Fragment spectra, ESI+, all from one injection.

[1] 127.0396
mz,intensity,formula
41.0012,26,C2HO+ loss of C4H6O2
43.0170,64,C2H3O+ loss of C4H4O2
44.9972,5,CHO2+ loss of C5H6O
53.0384,28,C4H5+ loss of C2H2O3
55.9336,3,
57.9335,4,
62.0148,9,
63.0223,5,C5H3+ loss of CH2O2 + H2O
65.0372,12,
67.0171,22,C4H3O+ loss of C2H4O2
68.9970,100,C3HO2+ loss of C3H6O
87.0064,5,C3H3O3+ loss of C3H4
Which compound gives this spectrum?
Composition C6H7O3+; not identified further. Confidence 0.99. Retention 134 s.

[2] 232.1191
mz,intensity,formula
67.0532,8,C5H7+ loss of C5H11NO5
82.9789,5,
87.0437,17,C4H7O2+ loss of C6H11NO3
95.0498,4,
99.0432,5,C5H7O2+ loss of C5H11NO3
102.0545,57,C4H8NO2+ loss of C6H10O3
113.0587,82,C6H9O2+ loss of C4H9NO3
120.0651,100,C4H10NO3+ loss of C6H8O2
137.0224,5,C7H5O3+ loss of C3H13NO2
190.9328,5,
232.1181,5,C10H18NO5+ (precursor)
What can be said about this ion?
Likely formula C10H17NO5 ([M+H]+, ion C10H18NO5+). Confidence 0.94. Retention 135 s.
Ranked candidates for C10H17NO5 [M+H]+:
- CC(=CC(=O)N(O)CCCC(=O)O)CCO (in silico), p=0.21
- other, p=0.79

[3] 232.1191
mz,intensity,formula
41.0382,24,C3H5+ loss of C7H13NO5
43.0170,100,C2H3O+ loss of C8H15NO4
45.0331,11,C2H5O+ loss of C8H13NO4
56.0494,20,C3H6N+ loss of C7H12O5
56.9415,16,
65.0377,42,C5H5+ loss of C5H13NO5
67.0169,15,C4H3O+ loss of C6H15NO4
67.0535,82,C5H7+ loss of C5H11NO5
69.0324,19,C4H5O+ loss of C6H13NO4
82.9792,20,
95.0470,23,
112.0742,12,
113.0590,36,C6H9O2+ loss of C4H9NO3
168.0836,9,
Annotation?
Likely formula C10H17NO5 ([M+H]+, ion C10H18NO5+). Confidence 0.92. Retention 135 s.
Ranked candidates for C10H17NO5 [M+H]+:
- CC(=CC(=O)N(O)CCCC(=O)O)CCO (in silico), p=0.15
- other, p=0.85

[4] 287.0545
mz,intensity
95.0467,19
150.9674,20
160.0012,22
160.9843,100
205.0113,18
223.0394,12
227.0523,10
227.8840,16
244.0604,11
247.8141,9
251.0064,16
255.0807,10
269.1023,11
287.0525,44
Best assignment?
Not annotated. Retention 136 s.

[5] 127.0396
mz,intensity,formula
43.0170,10,C2H3O+ loss of C4H4O2
43.0530,2,
55.9337,1,
65.0379,2,C5H5+ loss of CH2O3
67.0171,1,C4H3O+ loss of C2H4O2
68.9971,5,C3HO2+ loss of C3H6O
71.0486,2,C4H7O+ loss of C2O2
81.0335,2,C5H5O+ loss of CH2O2
85.0284,1,C4H5O2+ loss of C2H2O
87.0063,1,
97.0292,1,
99.0435,11,C5H7O2+ loss of CO
109.0272,5,C6H5O2+ loss of H2O
127.0384,100,C6H7O3+ (precursor)
What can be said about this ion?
Composition C6H7O3+; not identified further. Class: Pyrans. Confidence 0.99. Retention 136 s.

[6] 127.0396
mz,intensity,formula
41.0382,7,C3H5+ loss of C3H2O3
43.0170,100,C2H3O+ loss of C4H4O2
43.0531,5,
53.0378,8,C4H5+ loss of C2H2O3
65.0381,16,C5H5+ loss of CH2O3
67.0171,14,C4H3O+ loss of C2H4O2
68.9969,61,C3HO2+ loss of C3H6O
71.0492,20,C4H7O+ loss of C2O2
81.0330,7,C5H5O+ loss of CH2O2
85.0287,8,C4H5O2+ loss of C2H2O
87.0072,9,C3H3O3+ loss of C3H4
99.0436,16,C5H7O2+ loss of CO
109.0279,19,C6H5O2+ loss of H2O
127.0380,42,C6H7O3+ (precursor)
Identity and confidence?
Composition C6H7O3+; not identified further. Confidence 0.99. Retention 136 s.

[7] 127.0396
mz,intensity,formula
41.0010,15,
43.0170,49,C2H3O+ loss of C4H4O2
55.9337,5,
59.9297,6,
65.0381,21,C5H5+ loss of CH2O3
67.0179,10,C4H3O+ loss of C2H4O2
68.9967,100,C3HO2+ loss of C3H6O
71.0126,8,C3H3O2+ loss of C3H4O
Best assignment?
Composition C6H7O3+; not identified further. Confidence 0.99. Retention 137 s.

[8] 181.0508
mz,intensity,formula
43.0171,25,C2H3O+ loss of C7H6O3
77.0384,6,C6H5+ loss of C3H4O4
85.0284,30,C4H5O2+ loss of C5H4O2
93.0323,8,C6H5O+ loss of C3H4O3
97.0278,4,C5H5O2+ loss of C4H4O2
109.0463,4,
111.0438,84,C6H7O2+ loss of C3H2O2
125.0580,13,
135.0434,10,C8H7O2+ loss of CH2O2
139.0387,12,C7H7O3+ loss of C2H2O
153.0547,100,C8H9O3+ loss of CO
153.1379,3,
181.0498,62,C9H9O4+ (precursor)
Best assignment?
Composition C9H9O4+; not identified further. Confidence 1.00. Retention 137 s.

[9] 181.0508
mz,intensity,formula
43.0169,45,C2H3O+ loss of C7H6O3
65.0370,21,
69.0336,28,C4H5O+ loss of C5H4O3
79.0170,24,C5H3O+ loss of C4H6O3
80.0572,10,
85.0284,100,C4H5O2+ loss of C5H4O2
92.9992,20,
93.0691,11,C7H9+ loss of C2O4
111.0429,93,C6H7O2+ loss of C3H2O2
113.0219,34,
120.9524,13,
121.9892,13,
125.0408,11,
135.0435,15,C8H7O2+ loss of CH2O2
Identity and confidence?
Composition C9H9O4+; not identified further. Confidence 0.96. Retention 138 s.

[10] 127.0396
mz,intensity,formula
41.0382,38,C3H5+ loss of C3H2O3
43.0170,100,C2H3O+ loss of C4H4O2
55.0175,16,C3H3O+ loss of C3H4O2
55.9338,24,
65.0387,28,C5H5+ loss of CH2O3
68.9970,17,C3HO2+ loss of C3H6O
71.0494,22,C4H7O+ loss of C2O2
79.0538,19,
81.0328,44,C5H5O+ loss of CH2O2
85.0275,18,C4H5O2+ loss of C2H2O
87.0064,19,C3H3O3+ loss of C3H4
95.0497,18,
99.0451,26,
127.0386,82,C6H7O3+ (precursor)
What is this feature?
Composition C6H7O3+; not identified further. Class: Pyrans. Confidence 1.00. Retention 138 s.

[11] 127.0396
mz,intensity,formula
41.0009,18,
43.0170,4,C2H3O+ loss of C4H4O2
44.9957,32,
51.0217,19,
53.0386,28,C4H5+ loss of C2H2O3
55.0172,40,C3H3O+ loss of C3H4O2
57.9339,42,
58.0285,10,
65.0391,21,C5H5+ loss of CH2O3
67.0175,7,C4H3O+ loss of C2H4O2
68.9968,100,C3HO2+ loss of C3H6O
Best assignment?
Composition C6H7O3+; not identified further. Confidence 1.00. Retention 138 s.

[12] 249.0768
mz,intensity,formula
43.0171,53,C2H3O+
53.0011,11,C3HO+ loss of C10H12O4
55.0537,13,C4H7+ loss of C9H6O5
67.0537,9,C5H7+ loss of C8H6O5
77.0386,8,C6H5+ loss of C7H8O5
79.0537,10,C6H7+ loss of C7H6O5
81.0695,25,C6H9+ loss of C7H4O5
93.0694,13,C7H9+ loss of C6H4O5
109.0643,10,C7H9O+ loss of C6H4O4
115.0530,8,C9H7+ loss of C4H6O5
129.0702,13,C10H9+ loss of C3H4O5
139.0023,100,
143.0489,8,C10H7O+ loss of C3H6O4
161.0596,14,C10H9O2+ loss of C3H4O3
What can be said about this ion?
Likely formula C13H12O5 ([M+H]+, ion C13H13O5+). Confidence 0.92. Retention 139 s.

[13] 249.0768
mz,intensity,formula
43.0170,100,C2H3O+
53.0019,40,C3HO+ loss of C10H12O4
55.0178,7,C3H3O+ loss of C10H10O4
65.0386,22,C5H5+ loss of C8H8O5
68.9970,16,C3HO2+ loss of C10H12O3
79.0536,10,C6H7+ loss of C7H6O5
81.0699,25,C6H9+ loss of C7H4O5
91.0535,17,C7H7+ loss of C6H6O5
95.0486,14,C6H7O+ loss of C7H6O4
105.0690,12,C8H9+ loss of C5H4O5
113.0236,11,C5H5O3+ loss of C8H8O2
115.0552,8,
128.0618,9,
180.9194,11,
Which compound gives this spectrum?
Likely formula C13H12O5 ([M+H]+, ion C13H13O5+). Confidence 0.89. Retention 139 s.

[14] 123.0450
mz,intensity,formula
41.0383,100,C3H5+ loss of C4H2O2
43.0170,13,C2H3O+ loss of C5H4O
50.0153,11,C4H2+•
51.0222,82,C4H3+ loss of C3H4O2
55.0174,31,C3H3O+ loss of C4H4O
55.9336,22,
67.0538,7,C5H7+ loss of C2O2
72.9382,4,
77.0383,18,C6H5+ loss of CH2O2
79.0177,8,C5H3O+ loss of C2H4O
What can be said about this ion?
Likely formula C7H6O2 ([M+H]+, ion C7H7O2+). Confidence 0.93. Retention 140 s.
Ranked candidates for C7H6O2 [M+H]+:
- 4-hydroxybenzaldehyde, O=Cc1ccc(O)cc1, p=0.09
- 5-ethenylpyran-2-one, C=Cc1ccc(=O)oc1, p=0.06
- C=Cc1ccoc(=O)c1 (in silico), p=0.04
- 3-(2-Furanyl)-2-propenal, O=CC=Cc1ccco1, p=0.03
- other, p=0.78

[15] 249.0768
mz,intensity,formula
43.0168,24,C2H3O+
55.0175,17,C3H3O+ loss of C10H10O4
95.0496,14,C6H7O+ loss of C7H6O4
108.9585,16,
125.0233,21,C6H5O3+ loss of C7H8O2
137.0593,30,C8H9O2+ loss of C5H4O3
139.0020,100,
161.0582,35,C10H9O2+ loss of C3H4O3
169.0130,14,C7H5O5+ loss of C6H8
185.0599,17,C12H9O2+ loss of CH2O2 + H2O
189.0552,17,
203.0695,36,C12H11O3+ loss of CH2O2
212.9470,18,
213.0551,16,C13H9O3+ loss of 2 H2O
What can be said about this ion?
Likely formula C13H12O5 ([M+H]+, ion C13H13O5+). Confidence 0.90. Retention 142 s.

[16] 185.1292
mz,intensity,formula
41.0380,7,C3H5+ loss of C6H12N2O2
44.0491,100,C2H6N+ loss of C7H11NO2
45.0325,3,
55.0536,26,C4H7+ loss of C5H10N2O2
56.9644,22,
69.0690,53,C5H9+ loss of C4H8N2O2
72.0441,6,C3H6NO+ loss of C6H11NO
86.0961,87,C5H12N+ loss of C4H5NO2
95.0835,16,
98.9608,9,
99.9685,12,
112.1123,64,C7H14N+ loss of C2H3NO2
114.0905,38,C6H12NO+ loss of C3H5NO
140.1065,25,C8H14NO+ loss of CH3NO
Which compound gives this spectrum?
Composition C9H17N2O2+; not identified further. Confidence 1.00. Retention 143 s.

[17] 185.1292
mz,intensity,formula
41.0382,12,C3H5+ loss of C6H12N2O2
44.0492,100,C2H6N+ loss of C7H11NO2
55.0172,23,C3H3O+ loss of C6H14N2O
55.9335,11,
56.9644,7,
57.0557,5,
69.0693,11,C5H9+ loss of C4H8N2O2
81.0326,8,C5H5O+ loss of C4H12N2O
86.0960,8,C5H12N+ loss of C4H5NO2
98.9605,5,
105.0008,5,
115.0521,8,
What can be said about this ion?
Likely formula C9H16N2O2 ([M+H]+, ion C9H17N2O2+). Confidence 0.93. Retention 143 s.

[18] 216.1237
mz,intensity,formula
43.0177,37,C2H3O+ loss of C8H15NO3
43.0532,11,C3H7+ loss of C7H11NO4
55.0532,7,C4H7+ loss of C6H11NO4
57.0330,13,C3H5O+ loss of C7H13NO3
57.0689,15,C4H9+ loss of C6H9NO4
67.0533,37,C5H7+ loss of C5H11NO4
71.0480,100,C4H7O+ loss of C6H11NO3
85.0642,29,C5H9O+ loss of C5H9NO3
86.0599,68,C4H8NO+ loss of C6H10O3
95.0490,28,C6H7O+ loss of C4H11NO3
99.0433,14,C5H7O2+ loss of C5H11NO2
104.0698,18,C4H10NO2+ loss of C6H8O2
113.0593,86,C6H9O2+ loss of C4H9NO2
128.0708,7,C6H10NO2+ loss of C4H8O2
What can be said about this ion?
Composition C10H18NO4+; not identified further. Confidence 0.98. Retention 144 s.

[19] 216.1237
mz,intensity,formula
41.0383,94,C3H5+ loss of C7H13NO4
43.0167,42,
43.0533,100,C3H7+ loss of C7H11NO4
52.9402,11,
57.0689,12,C4H9+ loss of C6H9NO4
59.0728,21,
65.0383,46,C5H5+ loss of C5H13NO4
67.0170,17,C4H3O+ loss of C6H15NO3
67.0534,100,C5H7+ loss of C5H11NO4
68.0498,9,C4H6N+ loss of C6H12O4
71.0491,56,C4H7O+ loss of C6H11NO3
78.0462,21,C6H6+•
83.0483,10,C5H7O+ loss of C5H11NO3
86.0597,10,C4H8NO+ loss of C6H10O3
Annotation?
Likely formula C10H17NO4 ([M+H]+, ion C10H18NO4+). Confidence 0.94. Retention 144 s.

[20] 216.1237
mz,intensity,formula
43.0167,5,C2H3O+ loss of C8H15NO3
43.0532,4,
67.0531,3,
71.0488,9,C4H7O+ loss of C6H11NO3
72.9355,4,
86.0595,79,C4H8NO+ loss of C6H10O3
95.0486,12,C6H7O+ loss of C4H11NO3
104.0708,40,C4H10NO2+ loss of C6H8O2
113.0590,100,C6H9O2+ loss of C4H9NO2
135.0108,4,
197.1307,4,
198.1107,12,C10H16NO3+ loss of H2O
216.1232,20,C10H18NO4+ (precursor)
What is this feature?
Likely formula C10H17NO4 ([M+H]+, ion C10H18NO4+). Class: Carboxylic acids and derivatives. Confidence 0.93. Retention 146 s.
Ranked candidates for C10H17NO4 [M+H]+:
- Fuscoatramide, CC(=CC(=O)NCCCC(=O)O)CCO, p=0.22
- CC(=O)CCCC(=O)NCCCC(=O)O (in silico), p=0.05
- other, p=0.73

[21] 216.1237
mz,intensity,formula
41.0377,19,C3H5+ loss of C7H13NO4
43.0530,21,
57.0323,6,
67.0536,61,C5H7+ loss of C5H11NO4
69.0333,9,C4H5O+ loss of C6H13NO3
69.0687,13,C5H9+ loss of C5H9NO4
71.0483,100,C4H7O+ loss of C6H11NO3
72.0500,7,
85.0639,21,C5H9O+ loss of C5H9NO3
86.0596,97,C4H8NO+ loss of C6H10O3
95.0489,29,C6H7O+ loss of C4H11NO3
104.0699,24,C4H10NO2+ loss of C6H8O2
113.0586,82,C6H9O2+ loss of C4H9NO2
198.9311,9,
Identity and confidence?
Likely formula C10H17NO4 ([M+H]+, ion C10H18NO4+). Class: Carboxylic acids and derivatives. Confidence 0.90. Retention 146 s.
Ranked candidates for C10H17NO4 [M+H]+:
- Fuscoatramide, CC(=CC(=O)NCCCC(=O)O)CCO, p=0.22
- CC(=O)CCCC(=O)NCCCC(=O)O (in silico), p=0.05
- other, p=0.73

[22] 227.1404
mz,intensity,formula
46.0280,7,
68.0492,43,C4H6N+ loss of C7H13NO3
72.0441,8,C3H6NO+ loss of C8H13NO2
86.0595,91,C4H8NO+ loss of C7H11NO2
86.0963,100,C5H12N+ loss of C6H7NO3
114.0546,15,C5H8NO2+ loss of C6H11NO
114.0905,9,C6H12NO+ loss of C5H7NO2
125.0707,7,
136.1119,27,C9H14N+ loss of C2H5NO3
151.0511,7,
153.1389,22,C9H17N2+ loss of C2H2O3
181.1339,11,C10H17N2O+ loss of CH2O2
199.1435,9,C10H19N2O2+ loss of CO
227.1400,27,C11H19N2O3+ (precursor)
What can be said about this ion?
[M+H]+, C11H18N2O3, C1(CC(C)C)NC(=O)C2CC(O)CN2C1=O, cyclo(L-Leu-L-4-Hyp) [level 2] Isomers are not excluded. Compound class: Carboxylic acids and derivatives. Retention 147 s.

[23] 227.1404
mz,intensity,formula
41.0381,24,C3H5+ loss of C8H14N2O3
43.0531,20,
44.0486,32,C2H6N+ loss of C9H13NO3
56.0499,5,C3H6N+ loss of C8H13NO3
58.0646,31,C3H8N+ loss of C8H11NO3
68.0489,100,C4H6N+ loss of C7H13NO3
70.0648,9,C4H8N+ loss of C7H11NO3
72.0440,27,C3H6NO+ loss of C8H13NO2
86.0594,42,C4H8NO+ loss of C7H11NO2
86.0964,13,C5H12N+ loss of C6H7NO3
98.0475,5,
104.9554,4,
114.0903,4,C6H12NO+ loss of C5H7NO2
169.0598,5,C7H9N2O3+ loss of C4H10
Identity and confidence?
Likely formula C11H18N2O3 ([M+H]+, ion C11H19N2O3+). Class: Carboxylic acids and derivatives. Confidence 0.95. Retention 147 s.
Ranked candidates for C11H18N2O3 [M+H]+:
- cyclo(L-Leu-L-4-Hyp), CC(C)CC1NC(=O)C2CC(O)CN2C1=O, p=0.36
- CC(C)CC1NC(=O)C2C(O)CCN2C1=O, p=0.06
- CC(C)CC1N=C(O)C2CCC(O)N2C1=O, p=0.06
- other, p=0.52

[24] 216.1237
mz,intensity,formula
67.0533,52,C5H7+ loss of C5H11NO4
71.0493,22,C4H7O+ loss of C6H11NO3
86.0589,90,C4H8NO+ loss of C6H10O3
95.0476,10,
95.0834,5,
104.0698,74,C4H10NO2+ loss of C6H8O2
113.0585,100,C6H9O2+ loss of C4H9NO2
131.0450,7,
142.9556,9,
151.9562,10,
156.9777,16,
174.9825,4,
216.1225,37,C10H18NO4+ (precursor)
Best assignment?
Likely formula C10H17NO4 ([M+H]+, ion C10H18NO4+). Confidence 0.91. Retention 148 s.
Ranked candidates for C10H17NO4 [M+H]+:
- Fuscoatramide, CC(=CC(=O)NCCCC(=O)O)CCO, p=0.22
- CC(=O)CCCC(=O)NCCCC(=O)O (in silico), p=0.05
- other, p=0.73

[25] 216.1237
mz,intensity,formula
41.0379,14,C3H5+ loss of C7H13NO4
43.0529,12,
44.0127,14,CH2NO+ loss of C9H16O3
67.0534,33,C5H7+ loss of C5H11NO4
68.0497,20,C4H6N+ loss of C6H12O4
69.0314,19,
71.0480,39,C4H7O+ loss of C6H11NO3
76.0219,15,
85.0635,17,C5H9O+ loss of C5H9NO3
86.0594,14,C4H8NO+ loss of C6H10O3
95.0491,27,C6H7O+ loss of C4H11NO3
113.0585,100,C6H9O2+ loss of C4H9NO2
198.1150,16,
198.9321,16,
Annotation?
Composition C10H18NO4+; not identified further. Confidence 0.98. Retention 149 s.
Ranked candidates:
- Ethylene glycol dimethacrylate, C=C(C)C(=O)OCCOC(=O)C(=C)C as [M+NH4]+, p=0.10
- (3-methyl-6-oxooxan-3-yl) 2-methylprop-2-enoate, C=C(C)C(=O)OC1(C)CCC(=O)OC1 as [M+NH4]+, p=0.09
- Fuscoatramide, CC(=CC(=O)NCCCC(=O)O)CCO as [M+H]+, p=0.08
- (4-methyl-2-oxooxan-4-yl) 2-methylprop-2-enoate, C=C(C)C(=O)OC1(C)CCOC(=O)C1 as [M+NH4]+, p=0.05
- other, p=0.68

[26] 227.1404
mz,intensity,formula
68.0494,34,C4H6N+ loss of C7H13NO3
70.0650,11,
72.0440,14,C3H6NO+ loss of C8H13NO2
86.0595,90,C4H8NO+ loss of C7H11NO2
86.0963,100,C5H12N+ loss of C6H7NO3
114.0544,21,C5H8NO2+ loss of C6H11NO
114.0905,16,C6H12NO+ loss of C5H7NO2
124.1111,7,C8H14N+ loss of C3H5NO3
136.1115,22,C9H14N+ loss of C2H5NO3
143.0828,6,
153.1391,23,C9H17N2+ loss of C2H2O3
181.1339,5,C10H17N2O+ loss of CH2O2
199.1440,15,C10H19N2O2+ loss of CO
227.1393,47,C11H19N2O3+ (precursor)
What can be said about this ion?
Neutral formula C11H18N2O3 ([M+H]+); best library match cyclo(L-Leu-L-4-Hyp), SMILES C1C(O)CN2C(=O)C(CC(C)C)NC(=O)C12. A positional isomer or stereoisomer could give the same spectrum. Class: Carboxylic acids and derivatives. Retention 149 s.

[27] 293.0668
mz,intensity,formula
215.0343,36,C12H7O4+ loss of C2H6O3
233.0444,26,C12H9O5+ loss of C2H4O2
235.0237,4,
257.0449,100,C14H9O5+ loss of 2 H2O
275.0554,59,C14H11O6+ loss of H2O
293.0653,4,C14H13O7+ (precursor)
Identity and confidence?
Likely formula C14H12O7 ([M+H]+, ion C14H13O7+). Confidence 0.99. Retention 150 s.
Ranked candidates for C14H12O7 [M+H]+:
- CC(=O)CC(O)c1coc2cc(O)cc(C(=O)O)c2c1=O, p=0.17
- other, p=0.83

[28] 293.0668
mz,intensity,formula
43.0169,13,C2H3O+
103.0533,20,C8H7+ loss of C6H6O7
115.0545,7,C9H7+ loss of C5H6O7
131.0490,43,C9H7O+ loss of C5H6O6
137.0226,6,C7H5O3+ loss of C7H8O4
159.0445,8,
173.0592,11,C11H9O2+ loss of C3H4O5
186.0314,23,C11H6O3+•
187.0394,11,C11H7O3+ loss of C3H6O4
189.0180,9,
214.0262,11,
215.0341,100,C12H7O4+ loss of C2H6O3
217.0131,15,
257.0444,17,C14H9O5+ loss of 2 H2O
Best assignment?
Likely formula C14H12O7 ([M+H]+, ion C14H13O7+). Confidence 0.96. Retention 150 s.
Ranked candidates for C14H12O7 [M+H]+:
- CC(=O)CC(O)c1coc2cc(O)cc(C(=O)O)c2c1=O, p=0.23
- 3,4,5-triacetylphthalic acid, CC(=O)c1cc(C(=O)O)c(C(=O)O)c(C(C)=O)c1C(C)=O, p=0.03
- other, p=0.74

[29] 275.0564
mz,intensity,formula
63.0230,34,C5H3+
70.0631,17,
81.0327,19,C5H5O+ loss of C9H6O5
91.0526,20,
130.0666,48,
131.0492,100,C9H7O+ loss of C5H4O5
132.0044,17,
133.0290,64,
137.0226,32,C7H5O3+ loss of C7H6O3
145.0639,18,C10H9O+ loss of C4H2O5
158.0360,43,C10H6O2+•
186.0305,84,C11H6O3+•
187.0375,45,C11H7O3+ loss of C3H4O3
217.0112,39,
What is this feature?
Composition C14H11O6+; not identified further. Confidence 0.95. Retention 151 s.
Ranked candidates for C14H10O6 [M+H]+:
- Isofuranonaphthoquinone B, COc1c(O)cc2c(c1O)C(=O)c1c(coc1C)C2=O, p=0.07
- COc1cc(O)c2c(c1O)C(=O)c1oc(C)cc1C2=O, p=0.04
- other, p=0.89

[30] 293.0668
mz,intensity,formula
215.0347,48,
233.0447,35,C12H9O5+ loss of C2H4O2
235.0233,5,C11H7O6+ loss of C3H6O
257.0449,100,C14H9O5+ loss of 2 H2O
275.0554,77,C14H11O6+ loss of H2O
293.0646,3,C14H13O7+ (precursor)
Best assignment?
Likely formula C14H12O7 ([M+H]+, ion C14H13O7+). Confidence 0.99. Retention 151 s.
Ranked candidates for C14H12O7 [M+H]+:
- CC(=O)CC(O)c1coc2cc(O)cc(C(=O)O)c2c1=O, p=0.17
- other, p=0.83

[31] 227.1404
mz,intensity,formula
41.0378,15,C3H5+ loss of C8H14N2O3
43.0394,8,
43.0531,18,C3H7+ loss of C8H12N2O3
44.0487,47,C2H6N+ loss of C9H13NO3
55.0538,9,C4H7+ loss of C7H12N2O3
56.9643,7,
58.0647,15,C3H8N+ loss of C8H11NO3
68.0491,100,C4H6N+ loss of C7H13NO3
72.0437,25,C3H6NO+ loss of C8H13NO2
86.0594,51,C4H8NO+ loss of C7H11NO2
86.0965,17,C5H12N+ loss of C6H7NO3
94.0652,14,C6H8N+ loss of C5H11NO3
107.0370,7,
140.1055,8,C8H14NO+ loss of C3H5NO2
What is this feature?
Likely formula C11H18N2O3 ([M+H]+, ion C11H19N2O3+). Class: Carboxylic acids and derivatives. Confidence 0.94. Retention 152 s.
Ranked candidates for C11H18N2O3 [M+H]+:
- cyclo(L-Leu-L-4-Hyp), CC(C)CC1NC(=O)C2CC(O)CN2C1=O, p=0.36
- CC(C)CC1NC(=O)C2C(O)CCN2C1=O, p=0.06
- CC(C)CC1N=C(O)C2CCC(O)N2C1=O, p=0.06
- other, p=0.52

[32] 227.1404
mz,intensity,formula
68.0495,47,C4H6N+ loss of C7H13NO3
72.0816,7,
86.0599,100,C4H8NO+ loss of C7H11NO2
86.0963,91,C5H12N+ loss of C6H7NO3
114.0536,22,C5H8NO2+ loss of C6H11NO
114.0905,9,C6H12NO+ loss of C5H7NO2
124.1120,11,C8H14N+ loss of C3H5NO3
136.1109,19,C9H14N+ loss of C2H5NO3
141.0662,6,
153.1387,16,C9H17N2+ loss of C2H2O3
170.0686,7,
181.1335,11,C10H17N2O+ loss of CH2O2
199.1443,15,C10H19N2O2+ loss of CO
227.1386,43,C11H19N2O3+ (precursor)
Which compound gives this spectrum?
C11H18N2O3, seen as [M+H]+. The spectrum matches cyclo(L-Leu-L-4-Hyp), CC(C)CC1NC(=O)C2CC(O)CN2C1=O (MSI level 2). A positional isomer or stereoisomer could give the same spectrum. (Organic acids and derivatives / Carboxylic acids and derivatives). Retention 154 s.

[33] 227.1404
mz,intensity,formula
41.0251,15,
41.0384,8,C3H5+ loss of C8H14N2O3
43.0414,10,
43.0533,24,C3H7+ loss of C8H12N2O3
44.0486,35,C2H6N+ loss of C9H13NO3
58.0643,11,C3H8N+ loss of C8H11NO3
67.0538,7,C5H7+ loss of C6H12N2O3
68.0495,100,C4H6N+ loss of C7H13NO3
69.0314,8,
71.0357,9,
80.0491,24,C5H6N+ loss of C6H13NO3
86.0597,36,C4H8NO+ loss of C7H11NO2
148.9288,8,
169.0607,9,C7H9N2O3+ loss of C4H10
What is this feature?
Likely formula C11H18N2O3 ([M+H]+, ion C11H19N2O3+). Class: Carboxylic acids and derivatives. Confidence 0.92. Retention 154 s.
Ranked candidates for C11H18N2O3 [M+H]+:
- cyclo(L-Leu-L-4-Hyp), CC(C)CC1NC(=O)C2CC(O)CN2C1=O, p=0.35
- CC(C)CC1NC(=O)C2C(O)CCN2C1=O, p=0.06
- CC(C)CC1N=C(O)C2CCC(O)N2C1=O, p=0.06
- other, p=0.53

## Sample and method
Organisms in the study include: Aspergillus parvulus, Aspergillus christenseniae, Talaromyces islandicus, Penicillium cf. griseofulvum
Mass spectrometer: 6545 Q-TOF LC/MS
Project: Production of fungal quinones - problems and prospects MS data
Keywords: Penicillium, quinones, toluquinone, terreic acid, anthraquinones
